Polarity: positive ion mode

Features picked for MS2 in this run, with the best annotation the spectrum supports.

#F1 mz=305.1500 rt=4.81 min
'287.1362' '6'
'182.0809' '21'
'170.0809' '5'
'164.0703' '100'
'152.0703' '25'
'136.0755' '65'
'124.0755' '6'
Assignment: The ion is C16H21N2O4+. Likely class: Pyridines and derivatives. (p = 1.00)

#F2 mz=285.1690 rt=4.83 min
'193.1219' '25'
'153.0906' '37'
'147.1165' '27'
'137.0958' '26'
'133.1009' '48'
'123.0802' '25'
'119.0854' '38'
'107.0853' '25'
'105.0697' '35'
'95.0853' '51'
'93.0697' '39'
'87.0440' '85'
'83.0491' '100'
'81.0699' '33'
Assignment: Likely formula C15H24O5 ([M+H]+, ion C15H25O5+). (p = 0.95)

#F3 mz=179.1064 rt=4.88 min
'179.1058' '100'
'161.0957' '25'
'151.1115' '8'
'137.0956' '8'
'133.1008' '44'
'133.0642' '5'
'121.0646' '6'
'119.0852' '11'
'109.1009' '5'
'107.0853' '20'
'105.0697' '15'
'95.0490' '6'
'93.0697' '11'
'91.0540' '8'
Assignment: Fragments: 161.0957 C11H13O+, 133.1008 C10H13+, 119.0852 C9H11+, 107.0853 C8H11+, 105.0697 C8H9+, 93.0697 C7H9+. The ion is C11H15O2+. (p = 1.00)

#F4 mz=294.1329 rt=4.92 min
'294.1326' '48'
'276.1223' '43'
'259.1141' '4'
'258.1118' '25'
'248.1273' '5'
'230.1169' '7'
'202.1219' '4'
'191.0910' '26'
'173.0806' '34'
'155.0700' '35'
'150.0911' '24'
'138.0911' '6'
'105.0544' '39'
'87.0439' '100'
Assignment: Peaks explained: 276.1223 C15H18NO4+, 191.0910 C8H15O5+, 173.0806 C8H13O4+, 155.0700 C8H11O3+, 105.0544 C4H9O3+, 87.0439 C4H7O2+. Likely formula C15H19NO5 ([M+H]+, ion C15H20NO5+). (p = 0.73)

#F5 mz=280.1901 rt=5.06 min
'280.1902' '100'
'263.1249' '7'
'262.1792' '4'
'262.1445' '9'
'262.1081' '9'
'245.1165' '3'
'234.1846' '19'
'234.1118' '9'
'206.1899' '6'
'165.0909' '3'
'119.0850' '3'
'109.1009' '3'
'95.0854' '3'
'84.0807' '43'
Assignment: Assigned ions: 262.1792 C16H24NO2+, 234.1846 C15H24NO+, 206.1899 C14H24N+, 119.0850 C9H11+, 109.1009 C8H13+, 84.0807 C5H10N+. The ion is C16H26NO3+. (p = 0.99)

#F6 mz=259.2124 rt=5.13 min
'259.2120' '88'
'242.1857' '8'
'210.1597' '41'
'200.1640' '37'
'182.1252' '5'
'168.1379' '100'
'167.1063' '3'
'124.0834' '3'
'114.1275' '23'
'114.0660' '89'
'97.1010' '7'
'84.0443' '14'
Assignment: Likely formula C12H26N4O2 ([M+H]+, ion C12H27N4O2+). Likely class: Carboxylic acids and derivatives. (p = 0.85)

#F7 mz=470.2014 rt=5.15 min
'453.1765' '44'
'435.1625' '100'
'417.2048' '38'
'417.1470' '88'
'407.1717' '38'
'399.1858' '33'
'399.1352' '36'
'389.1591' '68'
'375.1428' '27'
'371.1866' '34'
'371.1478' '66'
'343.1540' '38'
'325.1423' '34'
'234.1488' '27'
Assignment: The ion is C22H32NO10+. (p = 1.00)

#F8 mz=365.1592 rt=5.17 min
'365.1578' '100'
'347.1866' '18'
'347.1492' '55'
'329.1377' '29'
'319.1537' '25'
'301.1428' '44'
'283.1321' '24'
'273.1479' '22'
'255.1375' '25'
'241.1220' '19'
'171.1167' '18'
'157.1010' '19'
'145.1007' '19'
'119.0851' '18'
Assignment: The ion is C19H25O7+. (p = 1.00)

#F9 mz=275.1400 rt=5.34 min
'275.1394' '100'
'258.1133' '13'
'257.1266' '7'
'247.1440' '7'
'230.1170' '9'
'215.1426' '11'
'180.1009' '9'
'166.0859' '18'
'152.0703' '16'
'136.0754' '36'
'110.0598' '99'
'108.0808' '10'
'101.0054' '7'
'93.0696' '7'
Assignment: Assigned ions: 166.0859 C9H12NO2+, 136.0754 C8H10NO+, 110.0598 C6H8NO+. The ion is C15H19N2O3+. (p = 0.94)

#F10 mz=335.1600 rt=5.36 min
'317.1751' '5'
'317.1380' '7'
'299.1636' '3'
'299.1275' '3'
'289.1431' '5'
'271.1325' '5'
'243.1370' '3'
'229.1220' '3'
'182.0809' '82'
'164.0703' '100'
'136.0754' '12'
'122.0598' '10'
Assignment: Fragment formulas: 182.0809 C9H12NO3+, 164.0703 C9H10NO2+, 136.0754 C8H10NO+, 122.0598 C7H8NO+. The ion is C17H23N2O5+. (p = 0.97).
Possible structures for C17H22N2O5 [M+H]+ (probability): CC(=O)c1c(C)[nH]c(C(=O)N2CC3COCCC3(C(=O)O)C2)c1C: 0.34; something else: 0.66

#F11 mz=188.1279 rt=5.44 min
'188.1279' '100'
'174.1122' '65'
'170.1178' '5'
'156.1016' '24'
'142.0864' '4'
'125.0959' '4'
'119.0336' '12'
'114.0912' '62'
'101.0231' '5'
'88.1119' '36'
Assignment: Assigned ions: 174.1122 C8H16NO3+, 156.1016 C8H14NO2+, 114.0912 C6H12NO+, 88.1119 C5H14N+. Likely formula C9H17NO3 ([M+H]+, ion C9H18NO3+). (p = 0.93).
Possible structures for C9H17NO3 [M+H]+ (probability): methyl 3-(3-methylbutylamino)-3-oxopropanoate, COC(=O)CC(=O)NCCC(C)C: 0.11; something else: 0.89

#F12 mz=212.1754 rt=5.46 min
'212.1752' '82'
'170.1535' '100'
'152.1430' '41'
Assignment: Fragments: 170.1535 C10H20NO+, 152.1430 C10H18N+. Likely formula C11H21N3O ([M+H]+, ion C11H22N3O+). (p = 0.82)

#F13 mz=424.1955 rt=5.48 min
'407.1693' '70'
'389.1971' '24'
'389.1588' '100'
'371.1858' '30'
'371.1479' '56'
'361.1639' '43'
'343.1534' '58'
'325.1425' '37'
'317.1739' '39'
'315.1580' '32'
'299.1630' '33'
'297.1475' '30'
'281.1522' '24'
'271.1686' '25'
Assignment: Likely formula C21H26O8 ([M+NH4]+, ion C21H30NO8+). (p = 0.93)

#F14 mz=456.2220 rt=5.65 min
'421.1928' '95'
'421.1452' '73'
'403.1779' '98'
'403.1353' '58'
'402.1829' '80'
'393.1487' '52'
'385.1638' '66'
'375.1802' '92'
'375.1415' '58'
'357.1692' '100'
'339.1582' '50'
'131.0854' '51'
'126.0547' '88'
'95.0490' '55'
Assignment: Fragment formulas: 385.1638 C22H25O6+, 375.1802 C21H27O6+, 375.1415 C20H23O7+, 357.1692 C21H25O5+, 131.0854 C10H11+, 95.0490 C6H7O+. The ion is C22H34NO9+. (p = 0.97)

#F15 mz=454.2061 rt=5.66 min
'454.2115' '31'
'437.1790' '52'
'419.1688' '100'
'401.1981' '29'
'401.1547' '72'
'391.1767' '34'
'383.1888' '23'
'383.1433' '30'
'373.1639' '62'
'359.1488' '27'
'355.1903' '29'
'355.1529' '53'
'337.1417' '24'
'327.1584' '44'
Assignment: Likely formula C22H28O9 ([M+NH4]+, ion C22H32NO9+). (p = 0.96)

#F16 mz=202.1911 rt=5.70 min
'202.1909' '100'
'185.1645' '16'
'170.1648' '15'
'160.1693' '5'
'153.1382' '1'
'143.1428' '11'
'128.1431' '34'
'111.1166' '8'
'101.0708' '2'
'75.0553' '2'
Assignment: Likely formula C10H23N3O ([M+H]+, ion C10H24N3O+). (p = 0.97)

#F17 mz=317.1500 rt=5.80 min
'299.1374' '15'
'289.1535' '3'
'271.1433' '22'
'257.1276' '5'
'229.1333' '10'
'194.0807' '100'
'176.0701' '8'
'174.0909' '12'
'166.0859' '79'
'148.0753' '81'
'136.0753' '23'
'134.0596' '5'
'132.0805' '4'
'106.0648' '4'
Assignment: Main product ions: 299.1374 C17H19N2O3+, 271.1433 C16H19N2O2+, 194.0807 C10H12NO3+, 166.0859 C9H12NO2+, 148.0753 C9H10NO+, 136.0753 C8H10NO+. Likely formula C17H20N2O4 ([M+H]+, ion C17H21N2O4+). (p = 0.85).
Possible structures for C17H20N2O4 [M+H]+ (probability): Cc1c(C=O)[nH]c(Cc2[nH]c(C=O)c(C)c2CCC(=O)O)c1C (in silico): 0.13; Cc1c(C=O)[nH]c(Cc2[nH]c(C=O)c(CCC(=O)O)c2C)c1C (in silico): 0.03; something else: 0.84

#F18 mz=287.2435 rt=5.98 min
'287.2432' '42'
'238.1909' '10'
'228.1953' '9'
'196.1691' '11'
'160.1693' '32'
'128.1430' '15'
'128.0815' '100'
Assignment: Assigned ions: 196.1691 C12H22NO+, 160.1693 C9H22NO+, 128.1430 C8H18N+, 128.0815 C5H10N3O+. Likely formula C14H30N4O2 ([M+H]+, ion C14H31N4O2+). (p = 0.95)

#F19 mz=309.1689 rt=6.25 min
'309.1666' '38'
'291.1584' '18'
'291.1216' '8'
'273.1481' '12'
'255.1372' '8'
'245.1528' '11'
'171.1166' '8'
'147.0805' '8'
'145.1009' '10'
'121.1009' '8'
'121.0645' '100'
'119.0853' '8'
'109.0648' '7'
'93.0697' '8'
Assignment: Main product ions: 291.1584 C17H23O4+, 273.1481 C17H21O3+, 121.0645 C8H9O+. The ion is C17H25O5+. (p = 1.00)

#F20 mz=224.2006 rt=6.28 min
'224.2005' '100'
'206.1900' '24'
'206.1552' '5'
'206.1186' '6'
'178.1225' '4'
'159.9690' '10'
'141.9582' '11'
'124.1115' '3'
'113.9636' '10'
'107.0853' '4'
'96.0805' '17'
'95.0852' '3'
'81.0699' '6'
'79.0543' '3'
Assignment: Assigned ions: 206.1900 C14H24N+, 107.0853 C8H11+, 96.0805 C6H10N+, 95.0852 C7H11+, 81.0699 C6H9+, 79.0543 C6H7+. The ion is C14H26NO+. (p = 1.00)

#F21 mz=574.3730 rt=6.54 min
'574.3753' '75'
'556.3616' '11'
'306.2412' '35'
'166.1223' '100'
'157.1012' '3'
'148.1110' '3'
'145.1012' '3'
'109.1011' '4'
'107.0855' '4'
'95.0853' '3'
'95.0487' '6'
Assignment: Ion formula probably C33H52NO7+. (p = 0.63)

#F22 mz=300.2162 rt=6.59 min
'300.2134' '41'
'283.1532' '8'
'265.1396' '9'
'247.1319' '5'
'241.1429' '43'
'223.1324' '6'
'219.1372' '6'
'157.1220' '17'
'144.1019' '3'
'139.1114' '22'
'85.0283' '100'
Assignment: Fragments: 241.1429 C13H21O4+, 85.0283 C4H5O2+. Fragments are those of a acylcarnitine. Mass fits CAR 9:1, C16H29NO4, as [M+H]+.

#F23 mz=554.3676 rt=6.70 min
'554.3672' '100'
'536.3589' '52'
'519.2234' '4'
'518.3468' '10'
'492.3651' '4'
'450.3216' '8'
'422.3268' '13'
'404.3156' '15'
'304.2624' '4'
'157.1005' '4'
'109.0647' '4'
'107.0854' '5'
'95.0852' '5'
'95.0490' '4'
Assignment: The ion is C30H52NO8+. (p = 0.95)

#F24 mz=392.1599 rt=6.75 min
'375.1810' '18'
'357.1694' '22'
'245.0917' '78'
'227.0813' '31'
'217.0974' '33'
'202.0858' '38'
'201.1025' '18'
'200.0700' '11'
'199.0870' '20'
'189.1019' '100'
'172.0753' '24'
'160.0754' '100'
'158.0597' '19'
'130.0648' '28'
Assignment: Main product ions: 245.0917 C13H13N2O3+, 202.0858 C12H12NO2+, 189.1019 C11H13N2O+, 160.0754 C10H10NO+. Likely formula C22H21N3O4 ([M+H]+, ion C22H22N3O4+). (p = 0.98).
Possible structures for C22H21N3O4 [M+H]+ (probability): N#CCCOc1ccc(C2OC(c3c[nH]c4ccccc34)C(=O)NC2CO)cc1: 0.22; something else: 0.78

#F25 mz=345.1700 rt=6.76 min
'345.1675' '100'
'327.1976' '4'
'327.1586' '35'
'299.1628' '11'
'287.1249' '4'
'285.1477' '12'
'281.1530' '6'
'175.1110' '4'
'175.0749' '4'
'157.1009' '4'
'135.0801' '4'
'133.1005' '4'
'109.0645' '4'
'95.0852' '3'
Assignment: The ion is C20H25O5+. (p = 1.00)

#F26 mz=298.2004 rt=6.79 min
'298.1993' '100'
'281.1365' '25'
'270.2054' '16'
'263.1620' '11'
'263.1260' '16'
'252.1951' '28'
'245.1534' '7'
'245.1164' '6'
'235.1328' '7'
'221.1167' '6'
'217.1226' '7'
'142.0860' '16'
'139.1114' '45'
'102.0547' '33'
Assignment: Fragments: 252.1951 C15H26NO2+, 142.0860 C7H12NO2+, 139.1114 C9H15O+, 102.0547 C4H8NO2+. The ion is C16H28NO4+. (p = 0.99)

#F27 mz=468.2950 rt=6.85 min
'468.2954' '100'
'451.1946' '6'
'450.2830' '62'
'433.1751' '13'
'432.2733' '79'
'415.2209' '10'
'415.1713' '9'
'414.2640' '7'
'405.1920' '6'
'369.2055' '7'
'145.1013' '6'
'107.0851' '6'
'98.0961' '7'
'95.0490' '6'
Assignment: Fragments: 450.2830 C25H40NO6+, 432.2733 C25H38NO5+, 369.2055 C23H29O4+. The ion is C25H42NO7+. (p = 0.99)

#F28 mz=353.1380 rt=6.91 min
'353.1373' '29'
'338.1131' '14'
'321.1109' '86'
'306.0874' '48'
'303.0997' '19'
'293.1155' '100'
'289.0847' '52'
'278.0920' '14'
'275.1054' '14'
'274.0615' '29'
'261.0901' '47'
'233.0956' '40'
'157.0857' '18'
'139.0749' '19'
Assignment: Main product ions: 321.1109 C20H17O4+, 303.0997 C20H15O3+, 293.1155 C19H17O3+, 289.0847 C19H13O3+, 261.0901 C18H13O2+, 233.0956 C17H13O+. The ion is C21H21O5+. (p = 1.00)

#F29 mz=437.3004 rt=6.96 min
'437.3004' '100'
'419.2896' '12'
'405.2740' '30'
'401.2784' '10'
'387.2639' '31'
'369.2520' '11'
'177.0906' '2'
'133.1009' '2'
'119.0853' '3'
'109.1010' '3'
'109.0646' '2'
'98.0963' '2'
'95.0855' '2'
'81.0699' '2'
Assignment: Assigned ions: 405.2740 C23H37N2O4+, 387.2639 C23H35N2O3+. Likely formula C24H40N2O5 ([M+H]+, ion C24H41N2O5+). (p = 0.97)

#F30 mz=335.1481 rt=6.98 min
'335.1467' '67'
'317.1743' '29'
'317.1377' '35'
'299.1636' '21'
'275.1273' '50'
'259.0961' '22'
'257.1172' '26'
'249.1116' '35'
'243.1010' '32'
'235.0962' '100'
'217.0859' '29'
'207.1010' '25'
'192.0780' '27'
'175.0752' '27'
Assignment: Main product ions: 275.1273 C16H19O4+, 235.0962 C13H15O4+. The ion is C18H23O6+. (p = 0.99)

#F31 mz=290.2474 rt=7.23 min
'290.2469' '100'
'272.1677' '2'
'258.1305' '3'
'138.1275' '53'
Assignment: The ion is C19H32NO+. (p = 0.96)

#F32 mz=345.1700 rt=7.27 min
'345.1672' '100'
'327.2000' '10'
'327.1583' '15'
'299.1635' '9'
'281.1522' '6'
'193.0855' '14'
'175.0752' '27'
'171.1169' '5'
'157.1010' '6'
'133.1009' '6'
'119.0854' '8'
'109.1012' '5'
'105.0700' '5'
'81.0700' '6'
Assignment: Peaks explained: 327.1583 C20H23O4+, 299.1635 C19H23O3+, 193.0855 C11H13O3+, 175.0752 C11H11O2+, 157.1010 C12H13+, 119.0854 C9H11+. The ion is C20H25O5+. (p = 1.00)

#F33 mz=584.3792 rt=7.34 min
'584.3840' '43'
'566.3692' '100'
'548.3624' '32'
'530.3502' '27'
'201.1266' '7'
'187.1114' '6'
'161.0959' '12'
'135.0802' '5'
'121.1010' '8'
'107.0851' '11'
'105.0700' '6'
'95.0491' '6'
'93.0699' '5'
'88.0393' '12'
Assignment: Assigned ions: 566.3692 C31H52NO8+, 161.0959 C11H13O+, 107.0851 C8H11+, 88.0393 C3H6NO2+. The ion is C31H54NO9+. (p = 0.99)
